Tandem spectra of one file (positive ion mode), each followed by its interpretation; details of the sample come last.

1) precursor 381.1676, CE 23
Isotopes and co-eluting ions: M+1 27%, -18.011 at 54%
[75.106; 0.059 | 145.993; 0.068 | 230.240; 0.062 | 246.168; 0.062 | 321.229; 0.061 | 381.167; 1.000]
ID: No annotation. Observed at 28.3 min.

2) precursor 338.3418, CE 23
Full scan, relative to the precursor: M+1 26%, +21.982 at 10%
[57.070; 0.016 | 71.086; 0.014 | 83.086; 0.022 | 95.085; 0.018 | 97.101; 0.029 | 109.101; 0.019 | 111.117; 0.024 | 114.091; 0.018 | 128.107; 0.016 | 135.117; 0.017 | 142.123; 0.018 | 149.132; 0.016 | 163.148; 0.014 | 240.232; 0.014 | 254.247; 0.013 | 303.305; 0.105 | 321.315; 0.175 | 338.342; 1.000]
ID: Ion C22H44NO+, likely [M+H]+ of C22H43NO; structure open. Likely class: Fatty Acyls. Confidence 1.00. Observed at 27.7 min.
Peak formulas, by exact mass: 57.070 C4H9+; 71.086 C5H11+; 83.086 C6H11+; 95.085 C7H11+; 97.101 C7H13+; 109.101 C8H13+; 111.117 C8H15+; 114.091 C6H12NO+; 128.107 C7H14NO+; 135.117 C10H15+; 142.123 C8H16NO+; 149.132 C11H17+; 163.148 C12H19+; 240.232 C15H30NO+ (loss of C7H14); 254.247 C16H32NO+ (loss of C6H12); 303.305 C22H39+ (loss of H2O + NH3); 321.315 C22H41O+ (loss of NH3); 338.342 C22H44NO+ precursor

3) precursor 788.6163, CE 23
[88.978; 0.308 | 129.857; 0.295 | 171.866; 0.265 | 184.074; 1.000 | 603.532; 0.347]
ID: Level 3: PC 36:1 | C44H86NO8P | [M+H]+. Observed at 28.0 min.
Peak formulas, by exact mass: 184.074 C5H15NO4P+

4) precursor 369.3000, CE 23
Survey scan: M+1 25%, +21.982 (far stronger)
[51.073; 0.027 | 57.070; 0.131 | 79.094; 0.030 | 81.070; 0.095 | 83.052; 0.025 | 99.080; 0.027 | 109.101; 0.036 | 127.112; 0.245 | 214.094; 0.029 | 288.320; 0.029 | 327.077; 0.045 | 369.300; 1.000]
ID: Composition C22H41O4+; not identified further. Likely class: Fatty Acyls. May be an in-source fragment. Confidence 1.00. Observed at 27.7 min.
Peak formulas, by exact mass: 57.070 C4H9+; 81.070 C6H9+; 99.080 C6H11O+; 109.101 C8H13+; 127.112 C8H15O+; 369.300 C22H41O4+ precursor

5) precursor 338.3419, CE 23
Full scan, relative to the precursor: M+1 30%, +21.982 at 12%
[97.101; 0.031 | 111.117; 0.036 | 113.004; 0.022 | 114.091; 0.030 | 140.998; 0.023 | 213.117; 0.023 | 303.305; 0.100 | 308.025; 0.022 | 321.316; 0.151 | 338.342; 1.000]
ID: Ion C22H44NO+, likely [M+H]+ of C22H43NO; structure open. Confidence 0.74. Observed at 27.8 min.
Peak formulas, by exact mass: 97.101 C7H13+; 111.117 C8H15+; 114.091 C6H12NO+; 303.305 C22H39+ (loss of H2O + NH3); 321.316 C22H41O+ (loss of NH3); 338.342 C22H44NO+ precursor

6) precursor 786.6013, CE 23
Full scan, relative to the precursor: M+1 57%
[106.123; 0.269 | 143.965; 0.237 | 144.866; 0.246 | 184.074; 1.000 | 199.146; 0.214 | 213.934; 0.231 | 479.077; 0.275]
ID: Level 3: PC 36:2 | C44H84NO8P | [M+H]+. Observed at 28.0 min.
Peak formulas, by exact mass: 184.074 C5H15NO4P+

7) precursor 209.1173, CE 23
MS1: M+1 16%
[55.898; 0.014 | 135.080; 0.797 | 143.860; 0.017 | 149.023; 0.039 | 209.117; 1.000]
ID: Composition C12H17O3+; not identified further. Confidence 0.98. Observed at 27.7 min.
Peak formulas, by exact mass: 135.080 C9H11O+ (loss of C3H6O2); 209.117 C12H17O3+ precursor

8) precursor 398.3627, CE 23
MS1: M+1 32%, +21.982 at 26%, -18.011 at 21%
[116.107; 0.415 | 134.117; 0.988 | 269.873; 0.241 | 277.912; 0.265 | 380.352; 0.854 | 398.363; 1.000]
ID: Composition C24H48NO3+; not identified further. Confidence 0.99. Observed at 27.9 min.
Peak formulas, by exact mass: 116.107 C6H14NO+; 134.117 C6H16NO2+; 380.352 C24H46NO2+ (loss of H2O); 398.363 C24H48NO3+ precursor

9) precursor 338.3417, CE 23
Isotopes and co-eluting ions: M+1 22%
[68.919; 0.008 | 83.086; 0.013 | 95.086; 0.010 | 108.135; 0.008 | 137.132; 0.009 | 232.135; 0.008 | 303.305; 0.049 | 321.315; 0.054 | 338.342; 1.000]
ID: Composition C22H44NO+; not identified further. Confidence 1.00. Observed at 27.3 min.
Peak formulas, by exact mass: 83.086 C6H11+; 95.086 C7H11+; 137.132 C10H17+; 303.305 C22H39+ (loss of H2O + NH3); 321.315 C22H41O+ (loss of NH3); 338.342 C22H44NO+ precursor

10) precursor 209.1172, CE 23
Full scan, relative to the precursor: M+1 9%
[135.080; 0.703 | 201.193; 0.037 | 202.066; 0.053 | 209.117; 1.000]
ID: Composition C12H17O3+; not identified further. Confidence 0.98. Observed at 28.1 min.
Peak formulas, by exact mass: 135.080 C9H11O+ (loss of C3H6O2); 209.117 C12H17O3+ precursor

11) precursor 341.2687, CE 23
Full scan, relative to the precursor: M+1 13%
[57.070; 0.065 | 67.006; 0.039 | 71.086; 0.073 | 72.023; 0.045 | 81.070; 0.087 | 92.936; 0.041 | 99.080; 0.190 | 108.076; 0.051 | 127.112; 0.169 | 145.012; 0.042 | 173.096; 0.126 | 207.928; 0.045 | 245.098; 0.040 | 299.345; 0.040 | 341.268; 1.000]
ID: Composition C20H37O4+; not identified further. Confidence 0.98. Observed at 27.9 min.
Peak formulas, by exact mass: 57.070 C4H9+; 71.086 C5H11+; 81.070 C6H9+; 99.080 C6H11O+; 127.112 C8H15O+; 173.096 C12H13O+; 341.268 C20H37O4+ precursor

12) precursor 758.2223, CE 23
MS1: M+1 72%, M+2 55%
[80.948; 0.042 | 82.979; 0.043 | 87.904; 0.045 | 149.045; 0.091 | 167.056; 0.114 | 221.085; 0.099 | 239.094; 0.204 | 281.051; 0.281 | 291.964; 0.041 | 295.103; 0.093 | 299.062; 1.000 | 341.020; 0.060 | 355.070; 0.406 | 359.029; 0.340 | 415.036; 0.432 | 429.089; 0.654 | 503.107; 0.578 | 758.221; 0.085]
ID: Unassigned. Observed at 29.0 min.

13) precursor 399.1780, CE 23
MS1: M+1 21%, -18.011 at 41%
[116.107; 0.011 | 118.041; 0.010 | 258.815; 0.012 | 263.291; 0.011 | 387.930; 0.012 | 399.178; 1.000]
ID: No confident match or formula. Observed at 27.9 min.

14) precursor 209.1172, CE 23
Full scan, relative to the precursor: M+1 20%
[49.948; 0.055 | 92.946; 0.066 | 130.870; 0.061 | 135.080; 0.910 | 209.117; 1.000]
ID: Composition C12H17O3+; not identified further. Confidence 0.98. Observed at 28.8 min.
Peak formulas, by exact mass: 135.080 C9H11O+ (loss of C3H6O2); 209.117 C12H17O3+ precursor

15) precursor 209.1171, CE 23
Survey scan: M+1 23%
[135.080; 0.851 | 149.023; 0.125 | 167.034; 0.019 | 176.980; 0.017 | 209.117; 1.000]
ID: Composition C12H17O3+; not identified further. Confidence 0.99. Observed at 27.5 min.
Peak formulas, by exact mass: 135.080 C9H11O+ (loss of C3H6O2); 209.117 C12H17O3+ precursor

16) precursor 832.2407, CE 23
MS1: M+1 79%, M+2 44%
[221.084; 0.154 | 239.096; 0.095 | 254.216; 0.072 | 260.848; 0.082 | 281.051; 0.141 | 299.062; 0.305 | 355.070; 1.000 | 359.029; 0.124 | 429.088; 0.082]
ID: No annotation. Observed at 27.2 min.

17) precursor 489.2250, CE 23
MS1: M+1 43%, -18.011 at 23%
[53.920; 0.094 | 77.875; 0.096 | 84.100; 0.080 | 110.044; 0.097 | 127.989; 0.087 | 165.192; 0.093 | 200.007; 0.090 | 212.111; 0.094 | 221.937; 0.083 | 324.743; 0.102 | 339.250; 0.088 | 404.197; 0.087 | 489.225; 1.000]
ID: Unknown. Observed at 28.8 min.

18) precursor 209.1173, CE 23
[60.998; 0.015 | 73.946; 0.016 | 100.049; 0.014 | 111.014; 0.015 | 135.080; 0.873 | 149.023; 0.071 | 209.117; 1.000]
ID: Composition C12H17O3+; not identified further. Confidence 0.97. Observed at 27.3 min.
Peak formulas, by exact mass: 135.080 C9H11O+ (loss of C3H6O2); 209.117 C12H17O3+ precursor

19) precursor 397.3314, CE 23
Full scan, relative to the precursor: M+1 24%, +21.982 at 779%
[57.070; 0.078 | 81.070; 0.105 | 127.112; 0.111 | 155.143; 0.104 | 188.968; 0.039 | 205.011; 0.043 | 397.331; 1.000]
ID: Composition C24H45O4+; not identified further. May be an in-source fragment. Confidence 1.00. Observed at 27.7 min.
Peak formulas, by exact mass: 57.070 C4H9+; 81.070 C6H9+; 127.112 C8H15O+; 155.143 C10H19O+; 397.331 C24H45O4+ precursor

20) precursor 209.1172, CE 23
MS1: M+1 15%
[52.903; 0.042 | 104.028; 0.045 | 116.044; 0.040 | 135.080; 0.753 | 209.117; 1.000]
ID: Composition C12H17O3+; not identified further. Confidence 0.98. Observed at 28.2 min.
Peak formulas, by exact mass: 135.080 C9H11O+ (loss of C3H6O2); 209.117 C12H17O3+ precursor

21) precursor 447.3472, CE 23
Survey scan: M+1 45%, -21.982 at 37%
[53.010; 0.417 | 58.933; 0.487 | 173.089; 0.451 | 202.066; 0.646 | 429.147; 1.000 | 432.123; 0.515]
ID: Not annotated. Observed at 28.0 min.

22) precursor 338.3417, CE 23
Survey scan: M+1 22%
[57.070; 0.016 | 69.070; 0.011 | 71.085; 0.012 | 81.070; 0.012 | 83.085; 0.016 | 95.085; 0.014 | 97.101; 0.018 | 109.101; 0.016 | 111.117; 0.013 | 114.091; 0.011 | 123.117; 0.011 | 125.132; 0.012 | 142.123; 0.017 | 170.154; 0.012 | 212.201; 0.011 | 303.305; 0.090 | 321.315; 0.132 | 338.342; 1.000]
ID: Ion C22H44NO+, likely [M+H]+ of C22H43NO; structure open. Likely class: Fatty Acyls. Confidence 1.00. Observed at 27.5 min.
Peak formulas, by exact mass: 57.070 C4H9+; 69.070 C5H9+; 71.085 C5H11+; 81.070 C6H9+; 83.085 C6H11+; 95.085 C7H11+; 97.101 C7H13+; 109.101 C8H13+; 111.117 C8H15+; 114.091 C6H12NO+; 123.117 C9H15+; 125.132 C9H17+; 142.123 C8H16NO+; 170.154 C10H20NO+; 212.201 C13H26NO+; 303.305 C22H39+ (loss of H2O + NH3); 321.315 C22H41O+ (loss of NH3); 338.342 C22H44NO+ precursor

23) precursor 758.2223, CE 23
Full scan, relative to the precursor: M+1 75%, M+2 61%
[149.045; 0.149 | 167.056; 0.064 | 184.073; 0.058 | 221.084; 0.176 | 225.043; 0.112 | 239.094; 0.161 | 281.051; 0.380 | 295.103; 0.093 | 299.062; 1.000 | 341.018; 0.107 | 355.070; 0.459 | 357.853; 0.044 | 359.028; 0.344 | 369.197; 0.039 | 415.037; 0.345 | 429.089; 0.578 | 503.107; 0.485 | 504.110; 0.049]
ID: No annotation. Observed at 27.9 min.

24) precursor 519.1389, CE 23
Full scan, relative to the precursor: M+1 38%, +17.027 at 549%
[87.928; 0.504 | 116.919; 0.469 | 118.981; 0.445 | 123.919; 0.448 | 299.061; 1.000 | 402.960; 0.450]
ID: Unknown. Observed at 29.0 min.

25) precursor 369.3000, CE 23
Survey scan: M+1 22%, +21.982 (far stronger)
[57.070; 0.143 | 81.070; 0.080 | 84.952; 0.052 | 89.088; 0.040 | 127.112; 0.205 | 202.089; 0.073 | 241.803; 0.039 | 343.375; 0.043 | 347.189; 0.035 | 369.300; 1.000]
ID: Composition C22H41O4+; not identified further. Confidence 0.95. Observed at 27.5 min.
Structure candidates for C22H40O4 [M+H]+, most likely first: [2-(2-propylpentanoyloxy)cyclohexyl] 2-propylpentanoate, CCCC(CCC)C(=O)OC1CCCCC1OC(=O)C(CCC)CCC: 14%; (4-octanoyloxycyclohexyl) octanoate, CCCCCCCC(=O)OC1CCC(OC(=O)CCCCCCC)CC1: 10%; [2-(2-ethylhexanoyloxy)cyclohexyl] 2-ethylhexanoate, CCCCC(CC)C(=O)OC1CCCCC1OC(=O)C(CC)CCCC: 8%; [3-(2-methylheptanoyloxy)cyclohexyl] 2-methylheptanoate, CCCCCC(C)C(=O)OC1CCCC(OC(=O)C(C)CCCCC)C1: 6%; [2-(2-methylheptanoyloxy)cyclohexyl] 2-methylheptanoate, CCCCCC(C)C(=O)OC1CCCCC1OC(=O)C(C)CCCCC: 6%; not listed: 56%
Peak formulas, by exact mass: 57.070 C4H9+; 81.070 C6H9+; 127.112 C8H15O+; 369.300 C22H41O4+ precursor

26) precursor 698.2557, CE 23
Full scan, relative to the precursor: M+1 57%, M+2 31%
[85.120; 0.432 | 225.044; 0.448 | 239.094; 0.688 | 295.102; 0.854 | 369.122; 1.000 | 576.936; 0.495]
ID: No annotation. Observed at 29.0 min.

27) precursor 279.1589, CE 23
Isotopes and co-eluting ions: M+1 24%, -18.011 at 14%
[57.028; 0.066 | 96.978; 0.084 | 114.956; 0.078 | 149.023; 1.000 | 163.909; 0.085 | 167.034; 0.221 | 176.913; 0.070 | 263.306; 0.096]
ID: Ion C16H23O4+, likely [M+H]+ of C16H22O4; structure open. Likely class: Benzene and substituted derivatives. Confidence 0.96. Observed at 27.6 min.
Structure candidates for C16H22O4 [M+H]+, most likely first: Octyl hydrogen phthalate, CCCCCCCCOC(=O)c1ccccc1C(=O)O: 21%; Diisobutyl phthalate, CC(C)COC(=O)c1ccccc1C(=O)OCC(C)C: 5%; Dibutyl phthalate, CCCCOC(=O)c1ccccc1C(=O)OCCCC: 5%; not listed: 69%
Peak formulas, by exact mass: 149.023 C8H5O3+; 167.034 C8H7O4+

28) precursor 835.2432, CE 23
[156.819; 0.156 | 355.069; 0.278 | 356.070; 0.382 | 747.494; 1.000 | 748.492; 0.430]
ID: No confident match or formula. Observed at 27.4 min.

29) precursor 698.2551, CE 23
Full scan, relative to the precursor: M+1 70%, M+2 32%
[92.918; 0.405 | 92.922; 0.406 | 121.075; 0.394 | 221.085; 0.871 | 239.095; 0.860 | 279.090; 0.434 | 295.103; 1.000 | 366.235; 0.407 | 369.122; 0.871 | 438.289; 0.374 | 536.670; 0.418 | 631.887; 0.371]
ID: Not annotated. Observed at 27.8 min.

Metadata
Source: Homo sapiens
Acquired on: Thermo Orbitrap Exploris 240
Preparation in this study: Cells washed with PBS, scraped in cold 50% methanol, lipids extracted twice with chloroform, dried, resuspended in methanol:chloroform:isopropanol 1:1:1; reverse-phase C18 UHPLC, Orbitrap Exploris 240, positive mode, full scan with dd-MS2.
Treatment: HCMV infection (TB40/E-GFP)
Strain: HFF-hTERT fibroblasts
Time: 24 hours post infection
Material: cultured fibroblast cells
Sample: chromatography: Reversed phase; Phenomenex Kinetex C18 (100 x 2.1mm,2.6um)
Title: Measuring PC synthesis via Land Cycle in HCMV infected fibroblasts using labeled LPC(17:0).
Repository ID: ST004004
